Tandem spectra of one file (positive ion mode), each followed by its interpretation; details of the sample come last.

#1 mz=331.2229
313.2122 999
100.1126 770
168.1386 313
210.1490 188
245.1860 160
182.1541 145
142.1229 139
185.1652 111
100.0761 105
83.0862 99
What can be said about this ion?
C16H31N2O5+; most likely C16H30N2O5 as [M+H]+. No structure assigned. Retention time: 3.2 min.
Assigned peaks: m/z 313.2122 C16H29N2O4+ loss of H2O | m/z 245.1860 C12H25N2O3+ loss of C4H6O2 | m/z 210.1490 C12H20NO2+ | m/z 185.1652 C10H21N2O+ | m/z 182.1541 C11H20NO+ | m/z 168.1386 C10H18NO+ | m/z 142.1229 C8H16NO+ | m/z 100.1126 C6H14N+ | m/z 100.0761 C5H10NO+ | m/z 83.0862 C6H11+

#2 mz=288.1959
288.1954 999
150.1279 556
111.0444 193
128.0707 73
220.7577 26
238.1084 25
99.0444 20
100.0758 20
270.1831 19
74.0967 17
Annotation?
Ion formula C18H26NO2+; adduct and structure open. Retention time: 3.0 min.
Assigned peaks: m/z 288.1954 C18H26NO2+ (precursor) | m/z 150.1279 C10H16N+ | m/z 128.0707 C6H10NO2+ | m/z 111.0444 C6H7O2+

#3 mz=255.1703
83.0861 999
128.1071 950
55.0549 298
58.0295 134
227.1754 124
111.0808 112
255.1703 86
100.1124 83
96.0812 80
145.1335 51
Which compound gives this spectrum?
Ion formula C13H23N2O3+; adduct and structure open. Retention time: 3.1 min.
Assigned peaks: m/z 255.1703 C13H23N2O3+ (precursor) | m/z 227.1754 C12H23N2O2+ loss of CO | m/z 145.1335 C7H17N2O+ | m/z 128.1071 C7H14NO+ | m/z 111.0808 C7H11O+ | m/z 100.1124 C6H14N+ | m/z 96.0812 C6H10N+ | m/z 83.0861 C6H11+ | m/z 58.0295 C2H4NO+ | m/z 55.0549 C4H7+

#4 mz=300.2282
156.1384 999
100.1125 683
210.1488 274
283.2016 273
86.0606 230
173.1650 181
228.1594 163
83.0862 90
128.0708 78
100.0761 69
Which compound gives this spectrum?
C15H30N3O3+; most likely C15H29N3O3 as [M+H]+. No structure assigned. Retention time: 3.1 min.
Assigned peaks: m/z 283.2016 C15H27N2O3+ loss of NH3 | m/z 228.1594 C12H22NO3+ loss of C3H8N2 | m/z 210.1488 C12H20NO2+ loss of C3H10N2O | m/z 173.1650 C9H21N2O+ | m/z 156.1384 C9H18NO+ | m/z 128.0708 C6H10NO2+ | m/z 100.1125 C6H14N+ | m/z 100.0761 C5H10NO+ | m/z 86.0606 C4H8NO+ | m/z 83.0862 C6H11+

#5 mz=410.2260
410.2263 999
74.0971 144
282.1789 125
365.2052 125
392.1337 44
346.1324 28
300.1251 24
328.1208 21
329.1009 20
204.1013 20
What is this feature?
Ion formula C18H33N3NaO6+; adduct and structure open. This ion alone may not settle the call. Retention time: 3.0 min.
Assigned peaks: m/z 410.2263 C18H33N3NaO6+ (precursor) | m/z 365.2052 C17H30N2NaO5+ loss of CH3NO | m/z 282.1789 C12H25N3NaO3+ | m/z 74.0971 C4H12N+

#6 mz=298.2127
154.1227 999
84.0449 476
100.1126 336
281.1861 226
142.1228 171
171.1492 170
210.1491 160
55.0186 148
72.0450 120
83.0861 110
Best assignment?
C15H28N3O3+; most likely C15H27N3O3 as [M+H]+. No structure assigned. Retention time: 3.1 min.
Assigned peaks: m/z 281.1861 C15H25N2O3+ loss of NH3 | m/z 210.1491 C12H20NO2+ loss of C3H8N2O | m/z 171.1492 C9H19N2O+ | m/z 154.1227 C9H16NO+ | m/z 142.1228 C8H16NO+ | m/z 100.1126 C6H14N+ | m/z 84.0449 C4H6NO+ | m/z 83.0861 C6H11+ | m/z 72.0450 C3H6NO+ | m/z 55.0186 C3H3O+

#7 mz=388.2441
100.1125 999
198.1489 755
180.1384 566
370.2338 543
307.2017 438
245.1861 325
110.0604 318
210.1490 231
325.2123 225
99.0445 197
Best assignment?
Ion formula C18H34N3O6+; adduct and structure open. Retention time: 3.0 min.
Assigned peaks: m/z 370.2338 C18H32N3O5+ loss of H2O | m/z 325.2123 C17H29N2O4+ loss of CH5NO2 | m/z 307.2017 C17H27N2O3+ loss of CH7NO3 | m/z 245.1861 C12H25N2O3+ | m/z 210.1490 C12H20NO2+ | m/z 198.1489 C11H20NO2+ | m/z 180.1384 C11H18NO+ | m/z 110.0604 C6H8NO+ | m/z 100.1125 C6H14N+ | m/z 99.0445 C5H7O2+

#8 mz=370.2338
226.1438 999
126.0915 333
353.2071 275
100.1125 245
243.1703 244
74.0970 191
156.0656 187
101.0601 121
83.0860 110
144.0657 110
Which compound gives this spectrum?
Ion formula C18H32N3O5+; adduct and structure open. Retention time: 3.0 min.
Assigned peaks: m/z 353.2071 C18H29N2O5+ loss of NH3 | m/z 243.1703 C12H23N2O3+ | m/z 226.1438 C12H20NO3+ | m/z 156.0656 C7H10NO3+ | m/z 144.0657 C6H10NO3+ | m/z 126.0915 C7H12NO+ | m/z 101.0601 C5H9O2+ | m/z 100.1125 C6H14N+ | m/z 83.0860 C6H11+ | m/z 74.0970 C4H12N+

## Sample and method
Source given for the study: environmental samples
MS platform: Q Exactive
Preparation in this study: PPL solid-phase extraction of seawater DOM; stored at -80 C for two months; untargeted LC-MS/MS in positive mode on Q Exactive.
Setting: shipboard incubation experiment
Method: LC-MS/MS positive mode, Q Exactive
Material: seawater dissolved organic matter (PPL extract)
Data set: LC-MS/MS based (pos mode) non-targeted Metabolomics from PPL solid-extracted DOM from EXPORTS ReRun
